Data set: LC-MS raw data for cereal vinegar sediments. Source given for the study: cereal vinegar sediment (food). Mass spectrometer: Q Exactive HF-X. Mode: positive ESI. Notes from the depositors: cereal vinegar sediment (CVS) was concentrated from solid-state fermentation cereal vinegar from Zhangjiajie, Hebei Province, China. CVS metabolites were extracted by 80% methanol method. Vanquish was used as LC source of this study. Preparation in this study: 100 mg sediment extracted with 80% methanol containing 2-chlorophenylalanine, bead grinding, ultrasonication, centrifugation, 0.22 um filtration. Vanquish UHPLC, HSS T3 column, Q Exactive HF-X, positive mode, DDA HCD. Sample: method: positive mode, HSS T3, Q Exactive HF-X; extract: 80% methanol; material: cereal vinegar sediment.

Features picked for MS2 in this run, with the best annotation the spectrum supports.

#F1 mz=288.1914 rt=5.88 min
big peaks, above 30% of base peak at m/z 86.0971 [C5H12N+] 185.1653 [C10H21N2O+ (loss of C3H5NO3)] 72.0816 [C4H10N+].
mid-size peaks, 10-30% at m/z 189.1239 [C8H17N2O3+ (loss of C5H9NO)].
small peaks, below 10% at m/z 213.1603 [C11H21N2O2+ (loss of C2H5NO2)] 186.1688 147.1133 129.1027 130.0865 70.0658 55.0551 288.1912 [precursor] 87.1006 84.0815 270.1821 193.0502.
Identity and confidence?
Likely formula C13H25N3O4 ([M+H]+, ion C13H26N3O4+). Likely class: Polypeptides.
Ranked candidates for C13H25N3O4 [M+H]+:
  Ile-Val-Gly, CCC(C)C(N)C(=O)NC(C(=O)NCC(=O)O)C(C)C: 43%
  Val-Ile-Gly, CCC(C)C(NC(=O)C(N)C(C)C)C(=O)NCC(=O)O: 4%
  something else: 53%

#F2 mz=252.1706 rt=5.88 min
big peaks, above 30% of base peak at m/z 216.1502 [C13H18N3+ (loss of 2 H2O)] 252.1705 [precursor].
mid-size peaks, 10-30% at m/z 70.0659 [C4H8N+ (loss of C9H14N2O2)] 96.0451 [C5H6NO+ (loss of C8H16N2O)] 234.1604 [C13H20N3O+ (loss of H2O)] 234.0764 163.0872 [C9H11N2O+ (loss of C4H11NO)].
small peaks, below 10% at m/z 123.0922 [C7H11N2+ (loss of C6H11NO2)] 94.0658 [C6H8N+ (loss of C7H14N2O2)] 112.0763 [C6H10NO+ (loss of C7H12N2O)] 110.0721 [C5H8N3+ (loss of C8H14O2)] 192.0671 235.1091 234.1132 156.0773 [C6H10N3O2+ (loss of C7H12)] 182.9969 86.0973 [C5H12N+ (loss of C8H10N2O2)] 207.1129 [C11H15N2O2+ (loss of C2H7N)].
Identity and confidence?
C13H22N3O2+ fits the precursor and fragments; [M+H]+ of C13H21N3O2. Structure not assigned.

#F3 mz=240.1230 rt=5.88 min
big peaks, above 30% of base peak at m/z 240.1232 [precursor] 176.0712 [C10H10NO2+ (loss of C2H8O2)] 222.1127 [C12H16NO3+ (loss of H2O)] 152.0709 [C8H10NO2+ (loss of C4H8O2)] 222.0762.
mid-size peaks, 10-30% at m/z 204.0662 164.0711 [C9H10NO2+ (loss of C3H8O2)] 148.0761 [C9H10NO+ (loss of C3H8O3)] 80.0503 [C5H6N+ (loss of C7H12O4)] 96.0451 [C5H6NO+ (loss of C7H12O3)] 180.1023 [C10H14NO2+ (loss of C2H4O2)] 194.1193 [C11H16NO2+ (loss of CH2O2)] 194.0823 [C10H12NO3+ (loss of C2H6O)] 180.0660 [C9H10NO3+ (loss of C3H8O)] 84.0451 [C4H6NO+ (loss of C8H12O3)] 70.0660 [C4H8N+ (loss of C8H10O4)] 192.0659 [C10H10NO3+ (loss of C2H8O)] 97.0290 [C5H5O2+ (loss of C7H13NO2)].
What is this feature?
Composition C12H18NO4+; not identified further.

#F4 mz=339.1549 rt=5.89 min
big peaks, above 30% of base peak at m/z 339.1584 [precursor] 261.1238 [C14H17N2O3+ (loss of C2H6O3)].
mid-size peaks, 10-30% at m/z 321.1461 [C16H21N2O5+ (loss of H2O)] 291.1347 [C15H19N2O4+ (loss of CH4O2)] 164.1074 [C10H14NO+ (loss of C6H9NO5)] 273.1240 [C15H17N2O3+ (loss of CH6O3)].
small peaks, below 10% at m/z 303.1350 [C16H19N2O4+ (loss of 2 H2O)] 208.0832 [C7H14NO6+ (loss of C9H9N)] 70.0659 [C4H8N+] 81.0342 [C5H5O+] 231.1136 [C13H15N2O2+ (loss of C3H8O4)] 213.1037 [C13H13N2O+ (loss of C3H10O5)] 255.1130 [C15H15N2O2+ (loss of CH8O4)] 144.1025 [C7H14NO2+ (loss of C9H9NO4)] 84.0817 [C5H10N+] 86.0972 [C5H12N+] 177.1026 [C10H13N2O+ (loss of C6H10O5)] 322.1417.
Identity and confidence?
Composition C16H23N2O6+; not identified further.

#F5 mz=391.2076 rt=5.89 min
big peaks, above 30% of base peak at m/z 355.1873 [C17H27N2O6+ (loss of 2 H2O)] 195.1133 [C10H15N2O2+ (loss of C7H16O6)] 70.0660 [C4H8N+].
mid-size peaks, 10-30% at m/z 86.0972 [C5H12N+] 373.1554 213.1240 [C10H17N2O3+ (loss of C7H14O5)] 177.1028 [C10H13N2O+] 229.1553 [C11H21N2O3+ (loss of C6H10O5)] 110.0719 144.1025 [C7H14NO2+].
small peaks, below 10% at m/z 196.0973 [C10H14NO3+ (loss of C7H17NO5)] 72.0816 [C4H10N+] 81.0342 [C5H5O+] 214.1079 [C10H16NO4+ (loss of C7H15NO4)] 232.1187 [C10H18NO5+ (loss of C7H13NO3)] 84.0453 [C4H6NO+] 229.1333 120.0813 [C8H10N+].
What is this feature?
Likely formula C17H30N2O8 ([M+H]+, ion C17H31N2O8+). Likely class: Carboxylic acids and derivatives.

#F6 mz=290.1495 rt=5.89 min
big peaks, above 30% of base peak at m/z 166.0503 [C8H8NO3+ (loss of C7H12N2)] 290.1507 [precursor].
mid-size peaks, 10-30% at m/z 167.0580 [C8H9NO3+•] 176.0712 [C10H10NO2+ (loss of C5H10N2O)] 152.0710 [C8H10NO2+ (loss of C7H10N2O)] 140.0346 [C6H6NO3+ (loss of C9H14N2)] 194.0816 [C10H12NO3+ (loss of C5H8N2)].
small peaks, below 10% at m/z 230.0820 [C13H12NO3+ (loss of C2H8N2)] 230.1290 [C13H16N3O+ (loss of C2H4O2)] 272.1436 86.0972 [C5H12N+] 70.0659 [C4H8N+] 272.0928 273.1247 [C15H17N2O3+ (loss of NH3)] 244.1547 72.0816 231.1126 151.0755.
Best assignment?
Composition C15H20N3O3+; not identified further.

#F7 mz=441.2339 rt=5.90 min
big peaks, above 30% of base peak at m/z 245.1138 [C10H17N2O5+ (loss of C10H16N2O2)] 70.0659 [C4H8N+] 357.1458.
mid-size peaks, 10-30% at m/z 293.1506 [C15H21N2O4+ (loss of C5H12N2O3)] 405.1686 169.1341 [C9H17N2O+] 323.1614 [C16H23N2O5+ (loss of C4H10N2O2)] 156.0772 [C6H10N3O2+] 280.1179 [C12H16N4O4+•] 116.0712 [C5H10NO2+] 110.0718 [C5H8N3+].
small peaks, below 10% at m/z 279.1347 [C14H19N2O4+ (loss of C6H14N2O3)] 387.1607 197.1287 [C10H17N2O2+] 86.0970 [C5H12N+] 144.1024 [C7H14NO2+] 423.1839 177.0550 [C10H9O3+].
Which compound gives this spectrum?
Likely formula C20H32N4O7 ([M+H]+, ion C20H33N4O7+).

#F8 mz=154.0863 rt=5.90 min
big peaks, above 30% of base peak at m/z 154.0865 [precursor] 126.0917 [C7H12NO+ (loss of CO)].
mid-size peaks, 10-30% at m/z 84.0451 [C4H6NO+ (loss of C4H6O)].
small peaks, below 10% at m/z 108.0814 [C7H10N+ (loss of CH2O2)] 136.0761 [C8H10NO+ (loss of H2O)] 71.0499 113.9642 110.0606 70.0658 84.0814 126.0568 56.0504 68.0503 127.0952 60.0452 98.0609.
Best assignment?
Composition C8H12NO2+; not identified further.

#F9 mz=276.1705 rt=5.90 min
big peaks, above 30% of base peak at m/z 259.1445 [C15H19N2O2+ (loss of NH3)] 276.1714 [precursor].
mid-size peaks, 10-30% at m/z 231.1499 [C14H19N2O+ (loss of CH3NO)].
small peaks, below 10% at m/z 175.0871 [C10H11N2O+ (loss of C5H11NO)] 84.0815 [C5H10N+ (loss of C10H12N2O2)] 129.1027 [C6H13N2O+ (loss of C9H9NO)] 120.0813 [C8H10N+ (loss of C7H12N2O2)] 203.0819 [C11H11N2O2+ (loss of C4H11N)] 260.1478 230.1393 86.0972 112.0762 130.0866 131.0901 258.1375 130.0657 91.0549 170.1180.
Annotation?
Likely formula C15H21N3O2 ([M+H]+, ion C15H22N3O2+). Likely class: Carboxylic acids and derivatives.
Ranked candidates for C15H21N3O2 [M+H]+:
  3-(4-aminobutyl)-6-benzylpiperazine-2,5-dione, NCCCCC1NC(=O)C(Cc2ccccc2)NC1=O: 39%
  something else: 61%

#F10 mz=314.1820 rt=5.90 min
big peaks, above 30% of base peak at m/z 314.1840 [precursor] 255.1344 [C12H19N2O4+ (loss of CH5N3)].
mid-size peaks, 10-30% at m/z 297.1568 [C13H21N4O4+ (loss of NH3)].
small peaks, below 10% at m/z 254.1503 [C12H20N3O3+ (loss of CH4N2O)] 86.0971 [C5H12N+] 70.0659 [C4H8N+] 227.1396 [C11H19N2O3+ (loss of C2H5N3O)] 296.1142 72.0816 [C4H10N+] 221.1290 [C12H17N2O2+ (loss of CH7N3O2)] 198.0763 [C9H12NO4+ (loss of C4H12N4)] 256.1381 297.0682 267.1346 185.1656 [C10H21N2O+ (loss of C3H3N3O3)] 226.0708 110.0718 81.0343.
Which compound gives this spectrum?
Ion formula probably C13H24N5O4+.

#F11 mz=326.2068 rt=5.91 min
big peaks, above 30% of base peak at m/z 213.1240 [C10H17N2O3+ (loss of C6H11NO)] 70.0660 [C4H8N+] 110.0718 [C5H8N3+] 156.0773 [C6H10N3O2+ (loss of C10H18O2)] 120.0813 [C8H10N+].
mid-size peaks, 10-30% at m/z 86.0972 [C5H12N+] 84.0452 [C4H6NO+] 140.0711 [C7H10NO2+ (loss of C9H18N2O2)] 275.1261 183.1498 [C10H19N2O+ (loss of C6H9NO3)] 116.0710 [C5H10NO2+] 211.1448 [C11H19N2O2+ (loss of C5H9NO2)] 74.0609 [C3H8NO+] 308.1134 72.0816 [C4H10N+] 196.0611 [C9H10NO4+ (loss of C7H18N2)] 285.1355 126.0555 [C6H8NO2+].
Annotation?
Likely formula C16H27N3O4 ([M+H]+, ion C16H28N3O4+). Likely class: Polypeptides.
Ranked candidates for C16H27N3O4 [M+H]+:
  Ile-Pro-Pro, CCC(C)C(N)C(=O)N1CCCC1C(=O)N1CCCC1C(=O)O: 5%
  Leu-Pro-Pro, CC(C)CC(N)C(=O)N1CCCC1C(=O)N1CCCC1C(=O)O: 5%
  something else: 90%

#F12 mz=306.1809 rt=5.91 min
big peaks, above 30% of base peak at m/z 306.1823 [precursor] 211.1445 [C11H19N2O2+ (loss of C5H5NO)].
mid-size peaks, 10-30% at m/z 183.1497 [C10H19N2O+ (loss of C6H5NO2)].
small peaks, below 10% at m/z 127.0870 [C6H11N2O+ (loss of C10H13NO2)] 288.1243 84.0815 [C5H10N+] 96.0450 [C5H6NO+] 70.0659 [C4H8N+] 130.0866 [C6H12NO2+ (loss of C10H12N2O)] 72.0816 212.1480 174.1030 288.0869 86.0971 246.0884 112.0763 270.1176 155.0816.
What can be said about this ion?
Composition C16H24N3O3+; not identified further. Possibly formed in the source.

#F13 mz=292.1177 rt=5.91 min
big peaks, above 30% of base peak at m/z 205.0739 [C11H11NO3+•] 292.1201 [precursor].
mid-size peaks, 10-30% at m/z 70.0659 [C4H8N+] 91.0549 [C7H7+] 246.1130 [C14H16NO3+ (loss of CH2O2)] 143.0582 124.0398 [C6H6NO2+ (loss of C9H12O3)] 97.0291 [C5H5O2+ (loss of C10H13NO3)] 244.0972 [C14H14NO3+ (loss of CH4O2)].
small peaks, below 10% at m/z 110.0717 198.0917 [C13H12NO+ (loss of C2H6O4)] 202.0873 [C12H12NO2+ (loss of C3H6O3)] 81.0342 [C5H5O+] 136.0762 [C8H10NO+ (loss of C7H8O4)] 256.0973 [C15H14NO3+ (loss of 2 H2O)] 128.0346 [C5H6NO3+ (loss of C10H12O2)] 188.0715 [C11H10NO2+ (loss of C4H8O3)] 120.0813 [C8H10N+ (loss of C7H8O5)].
What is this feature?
Composition C15H18NO5+; not identified further.

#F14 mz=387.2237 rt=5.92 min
big peaks, above 30% of base peak at m/z 116.0711 [C5H10NO2+] 70.0659 [C4H8N+] 86.0972 [C5H12N+] 171.1133 [C8H15N2O2+] 339.1556 164.1071 [C10H14NO+] 199.1083 [C9H15N2O3+ (loss of C8H16N2O3)] 217.1189 [C9H17N2O4+ (loss of C8H14N2O2)] 351.1194 72.0816 [C4H10N+] 369.1232 169.0979 [C8H13N2O2+].
mid-size peaks, 10-30% at m/z 370.1550 110.0718 [C5H8N3+] 81.0341 [C5H5O+] 270.1458 [C12H20N3O4+ (loss of C5H11NO2)] 321.2012 74.0608 [C3H8NO+].
Annotation?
Likely formula C17H30N4O6 ([M+H]+, ion C17H31N4O6+).

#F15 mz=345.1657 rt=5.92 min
big peaks, above 30% of base peak at m/z 72.0816 [C4H10N+] 183.1133 [C9H15N2O2+ (loss of C6H10O5)] 143.1183 [C7H15N2O+] 175.1081 [C7H15N2O3+ (loss of C8H10O4)] 171.1133 [C8H15N2O2+ (loss of C7H10O5)] 86.0972 [C5H12N+].
mid-size peaks, 10-30% at m/z 165.1027 [C9H13N2O+ (loss of C6H12O6)] 70.0659 [C4H8N+] 97.0290 [C5H5O2+] 213.1240 [C10H17N2O3+ (loss of C5H8O4)] 144.1024 [C7H14NO2+] 201.1236 [C9H17N2O3+ (loss of C6H8O4)] 185.1655 [C10H21N2O+ (loss of C5H4O6)] 195.1131 [C10H15N2O2+ (loss of C5H10O5)] 327.1583.
small peaks, below 10% at m/z 309.1474 85.0292 [C4H5O2+] 267.1357 [C13H19N2O4+ (loss of C2H6O3)].
Annotation?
Precursor ion composition C15H25N2O7+; no structure assigned.

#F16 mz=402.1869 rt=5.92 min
big peaks, above 30% of base peak at m/z 130.0867 [C6H12NO2+] 116.0712 [C5H10NO2+].
mid-size peaks, 10-30% at m/z 240.1236 [C12H18NO4+ (loss of C5H10N2O4)] 70.0660 [C4H8N+] 259.1290 402.1813 222.1132 [C12H16NO3+ (loss of C5H12N2O5)] 173.0926 [C7H13N2O3+] 86.0971 [C5H12N+] 384.1761 128.0712 [C6H10NO2+] 174.0960.
small peaks, below 10% at m/z 227.1030 [C10H15N2O4+ (loss of C7H13NO4)] 144.1025 [C7H14NO2+] 131.0904 72.0815 [C4H10N+] 84.0816 [C5H10N+] 226.1078 [C11H16NO4+ (loss of C6H12N2O4)].
Which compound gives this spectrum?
Likely formula C17H27N3O8 ([M+H]+, ion C17H28N3O8+).

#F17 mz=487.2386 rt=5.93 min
big peaks, above 30% of base peak at m/z 245.1138 [C10H17N2O5+] 70.0659 [C4H8N+].
mid-size peaks, 10-30% at m/z 86.0972 [C5H12N+] 249.0985 215.1397 [C10H19N2O3+] 221.1042 [C10H13N4O2+].
small peaks, below 10% at m/z 102.0556 [C4H8NO2+] 110.0718 [C5H8N3+] 72.0816 [C4H10N+] 148.0607 [C5H10NO4+] 306.1213 84.0452 [C4H6NO+] 130.0506 [C5H8NO3+] 147.0770 [C5H11N2O3+] 116.0711 181.0972 469.1763 243.1341.
Which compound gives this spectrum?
Likely formula C21H34N4O9 ([M+H]+, ion C21H35N4O9+). Likely class: Polypeptides.
Ranked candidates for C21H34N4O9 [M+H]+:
  CC(C)CC(N)C(=O)NC(CCC(=O)O)C(=O)N1CCCC1C(=O)NC(CCC(=O)O)C(=O)O (in silico): 7%
  CCC(C)C(N)C(=O)NC(CCC(=O)O)C(=O)N1CCCC1C(=O)NC(CCC(=O)O)C(=O)O (in silico): 5%
  something else: 88%

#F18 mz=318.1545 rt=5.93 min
big peaks, above 30% of base peak at m/z 70.0659 [C4H8N+] 144.1023 [C7H14NO2+ (loss of C7H10O5)] 86.0972 [C5H12N+] 210.1130 [C11H16NO3+ (loss of C3H8O4)] 272.1500 [C13H22NO5+ (loss of CH2O2)] 141.1026.
mid-size peaks, 10-30% at m/z 154.0867 [C8H12NO2+ (loss of C6H12O5)] 111.0446 [C6H7O2+] 169.0976 200.0921 [C9H14NO4+ (loss of C5H10O3)] 212.1286 [C11H18NO3+ (loss of C3H6O4)] 132.1024 [C6H14NO2+ (loss of C8H10O5)] 194.1180 [C11H16NO2+ (loss of C3H8O5)] 240.1237 [C12H18NO4+ (loss of C2H6O3)] 72.0816 [C4H10N+] 88.0400 [C3H6NO2+] 164.1073 [C10H14NO+ (loss of C4H10O6)] 300.1437.
What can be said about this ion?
Likely formula C14H23NO7 ([M+H]+, ion C14H24NO7+). Likely class: Carboxylic acids and derivatives.

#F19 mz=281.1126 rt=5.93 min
big peaks, above 30% of base peak at m/z 136.0760 [C8H10NO+ (loss of C5H7NO4)] 120.0812 [C8H10N+ (loss of C5H7NO5)].
mid-size peaks, 10-30% at m/z 122.0605 [C7H8NO+ (loss of C6H9NO4)] 235.1448.
small peaks, below 10% at m/z 72.0816 [C4H10N+] 281.1148 [precursor] 235.1095 263.1039 121.0652 164.1073 210.1131 166.1062 118.0867 203.0821 116.0711 99.0559 178.0868 119.0494.
Identity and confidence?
Likely formula C13H16N2O5 ([M+H]+, ion C13H17N2O5+). Likely class: Carboxylic acids and derivatives.

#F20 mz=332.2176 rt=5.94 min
big peaks, above 30% of base peak at m/z 86.0972 [C5H12N+] 185.1654 [C10H21N2O+ (loss of C5H9NO4)] 72.0816 [C4H10N+] 200.1116.
mid-size peaks, 10-30% at m/z 199.1082 [C9H15N2O3+ (loss of C6H15NO2)] 130.0866 [C6H12NO2+] 215.1396 [C10H19N2O3+ (loss of C5H11NO2)] 182.1012.
small peaks, below 10% at m/z 213.1603 [C11H21N2O2+ (loss of C4H9NO3)] 286.0922 233.1138 [C9H17N2O5+ (loss of C6H13N)] 73.0292 [C3H5O2+] 152.0907 233.1501 [C10H21N2O4+ (loss of C5H9NO)] 151.0870 [C8H11N2O+ (loss of C7H19NO4)] 70.0659 [C4H8N+] 181.0975 [C9H13N2O2+ (loss of C6H17NO3)] 144.1025 [C7H14NO2+ (loss of C8H16N2O3)].
Annotation?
Likely formula C15H29N3O5 ([M+H]+, ion C15H30N3O5+).

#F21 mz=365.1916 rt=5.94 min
big peaks, above 30% of base peak at m/z 281.1504 [C14H21N2O4+ (loss of CH8O4)].
mid-size peaks, 10-30% at m/z 311.1611 [C15H23N2O5+ (loss of 3 H2O)] 203.1395 [C9H19N2O3+ (loss of C6H10O5)] 329.1717 [C15H25N2O6+ (loss of 2 H2O)] 235.1449 [C13H19N2O2+ (loss of C2H10O6)].
small peaks, below 10% at m/z 210.1130 154.0867 [C8H12NO2+] 132.1023 [C6H14NO2+] 188.0923 [C8H14NO4+ (loss of C7H15NO4)] 122.0605 [C7H8NO+] 215.1396 [C10H19N2O3+ (loss of C5H10O5)] 263.1393 293.1496 86.0972 157.1337 170.0817 283.1654 70.0659.
Best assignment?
Likely formula C15H28N2O8 ([M+H]+, ion C15H29N2O8+).

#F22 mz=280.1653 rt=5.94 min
big peaks, above 30% of base peak at m/z 165.1026 [C9H13N2O+ (loss of C5H9NO2)] 136.0760 [C8H10NO+ (loss of C6H12N2O2)] 120.0812 [C8H10N+ (loss of C6H12N2O3)].
mid-size peaks, 10-30% at m/z 122.0605 [C7H8NO+ (loss of C7H14N2O2)] 234.1499 147.0920 [C9H11N2+ (loss of C5H11NO3)] 235.1445 [C13H19N2O2+ (loss of CH3NO)] 116.0711 [C5H10NO2+ (loss of C9H12N2O)].
small peaks, below 10% at m/z 137.0796 234.1126 [C13H16NO3+ (loss of CH6N2)] 262.1075 72.0815 [C4H10N+] 117.0747 235.1085 [C12H15N2O3+ (loss of C2H7N)] 70.0659 [C4H8N+] 262.1534 263.1034 178.0861.
Best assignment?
Likely formula C14H21N3O3 ([M+H]+, ion C14H22N3O3+).

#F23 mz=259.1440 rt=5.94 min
big peaks, above 30% of base peak at m/z 259.1442 [precursor] 241.1344 [C15H17N2O+ (loss of H2O)].
mid-size peaks, 10-30% at m/z 175.0872 [C10H11N2O+ (loss of C5H8O)] 84.0815 [C5H10N+ (loss of C10H9NO2)] 231.1502 [C14H19N2O+ (loss of CO)] 214.0657 120.0813 [C8H10N+ (loss of C7H9NO2)] 86.0972 [C5H12N+ (loss of C10H7NO2)] 130.0866 [C6H12NO2+ (loss of C9H7N)] 214.0870 [C13H12NO2+ (loss of C2H7N)] 203.0821 [C11H11N2O2+ (loss of C4H8)].
small peaks, below 10% at m/z 91.0549 [C7H7+ (loss of C8H12N2O2)] 70.0659 [C4H8N+ (loss of C11H11NO2)] 84.0451 [C4H6NO+ (loss of C11H13NO)] 242.0832 112.0763 [C6H10NO+ (loss of C9H9NO)] 157.1338 130.0504.
What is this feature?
Ion formula probably C15H19N2O2+.

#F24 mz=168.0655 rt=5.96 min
big peaks, above 30% of base peak at m/z 108.0449 [C6H6NO+ (loss of C2H4O2)] 168.0659 [precursor].
mid-size peaks, 10-30% at m/z 140.0710 [C7H10NO2+ (loss of CO)] 126.0555 [C6H8NO2+ (loss of C2H2O)].
small peaks, below 10% at m/z 109.0290 [C6H5O2+ (loss of C2H5NO)] 127.0395 [C6H7O3+ (loss of C2H3N)] 150.0552 [C8H8NO2+ (loss of H2O)] 150.0917 121.0653 70.0659 122.0603 154.0866 113.9643 151.0875 109.0485 151.0755.
Annotation?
Composition C8H10NO3+; not identified further.

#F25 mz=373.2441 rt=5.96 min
big peaks, above 30% of base peak at m/z 147.0769 [C5H11N2O3+] 86.0972 [C5H12N+] 199.1810 [C11H23N2O+ (loss of C6H10N2O4)] 130.0504 [C5H8NO3+].
mid-size peaks, 10-30% at m/z 355.1872 260.1612 [C11H22N3O4+ (loss of C6H11NO)] 70.0659 [C4H8N+] 355.1483 229.1190 [C10H17N2O4+ (loss of C7H16N2O)] 211.1084 [C10H15N2O3+ (loss of C7H18N2O2)].
small peaks, below 10% at m/z 227.1761 [C12H23N2O2+ (loss of C5H10N2O3)] 97.0291 [C5H5O2+] 130.0867 [C6H12NO2+] 183.1132 [C9H15N2O2+ (loss of C8H18N2O3)] 214.1082 [C10H16NO4+ (loss of C7H17N3O)] 192.0661 [C10H10NO3+ (loss of C7H23N3O2)] 229.1555 [C11H21N2O3+ (loss of C6H12N2O2)] 195.1134 [C10H15N2O2+ (loss of C7H18N2O3)].
Identity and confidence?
Likely formula C17H32N4O5 ([M+H]+, ion C17H33N4O5+).

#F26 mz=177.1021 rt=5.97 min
big peaks, above 30% of base peak at m/z 177.1026 [precursor].
mid-size peaks, 10-30% at m/z 149.1076 [C9H13N2+ (loss of CO)].
small peaks, below 10% at m/z 159.0922 [C10H11N2+ (loss of H2O)] 147.0920 [C9H11N2+ (loss of CH2O)] 135.0920 [C8H11N2+ (loss of C2H2O)] 132.0810 [C9H10N+ (loss of CH3NO)] 122.0844 148.1001.
What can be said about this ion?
Composition C10H13N2O+; not identified further.

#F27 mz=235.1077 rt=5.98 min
big peaks, above 30% of base peak at m/z 235.1084 [precursor] 136.0761 [C8H10NO+ (loss of C4H5NO2)] 107.0497 [C7H7O+ (loss of C5H8N2O2)] 70.0659 [C4H8N+ (loss of C8H7NO3)] 129.0663 [C5H9N2O2+ (loss of C7H6O)].
mid-size peaks, 10-30% at m/z 207.1133 [C11H15N2O2+ (loss of CO)] 189.1034 [C11H13N2O+ (loss of CH2O2)].
small peaks, below 10% at m/z 122.0606 [C7H8NO+ (loss of C5H7NO2)] 74.0608 [C3H8NO+ (loss of C9H7NO2)] 162.0917 [C10H12NO+ (loss of C2H3NO2)] 217.0986 [C12H13N2O2+ (loss of H2O)] 218.0814 [C12H12NO3+ (loss of NH3)] 190.0873 [C11H12NO2+ (loss of CH3NO)] 86.0971 174.0917 72.0815 165.1028 164.0708.
Identity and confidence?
Composition C12H15N2O3+; not identified further. Likely class: Carboxylic acids and derivatives.

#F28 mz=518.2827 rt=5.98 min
big peaks, above 30% of base peak at m/z 185.1656 [C10H21N2O+] 148.0610 [C5H10NO4+] 86.0972 [C5H12N+] 213.1604 [C11H21N2O2+] 205.0825 [C7H13N2O5+] 159.0771 [C6H11N2O3+] 72.0816 [C4H10N+] 70.0660 [C4H8N+] 306.1307 [C11H20N3O7+].
mid-size peaks, 10-30% at m/z 224.0786 [C8H10N5O3+] 110.0717 [C5H8N3+] 102.0557 [C4H8NO2+] 84.0452 [C4H6NO+] 74.0609 [C3H8NO+] 116.0709 [C5H10NO2+] 84.0816 [C5H10N+] 126.0554 [C6H8NO2+] 130.0502 [C5H8NO3+].
Best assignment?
Likely formula C22H39N5O9 ([M+H]+, ion C22H40N5O9+). Likely class: Polypeptides.

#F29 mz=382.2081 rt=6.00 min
big peaks, above 30% of base peak at m/z 156.0772 [C6H10N3O2+] 86.0972 [C5H12N+] 110.0719 [C5H8N3+].
mid-size peaks, 10-30% at m/z 120.0813 [C8H10N+].
small peaks, below 10% at m/z 269.1617 [C12H21N4O3+ (loss of C5H7NO2)] 207.1134 [C11H15N2O2+ (loss of C6H13N3O3)] 235.0910 136.0761 [C8H10NO+] 81.0343 148.0610 70.0660 265.1554 382.2044 251.1510 96.0450 364.1431 178.0868 249.1596.
What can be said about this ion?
Likely formula C17H27N5O5 ([M+H]+, ion C17H28N5O5+).
